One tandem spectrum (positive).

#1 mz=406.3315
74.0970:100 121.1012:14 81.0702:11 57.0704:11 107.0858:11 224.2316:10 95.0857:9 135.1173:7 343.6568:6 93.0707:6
The ion is C25H44NO3+. Estimated probability 0.97. Retention time: 12.4 min.
Peaks: m/z 135.1173 C10H15+; m/z 121.1012 C9H13+; m/z 107.0858 C8H11+; m/z 95.0857 C7H11+; m/z 93.0707 C7H9+; m/z 81.0702 C6H9+; m/z 74.0970 C4H12N+; m/z 57.0704 C4H9+

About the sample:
Sample origin: Synechococcus elongatus PCC 7942
Acquired on: Q Exactive HF
Sample metadata: material: culture supernatant; extract: solid phase extraction; setting: shaking flask culture
Data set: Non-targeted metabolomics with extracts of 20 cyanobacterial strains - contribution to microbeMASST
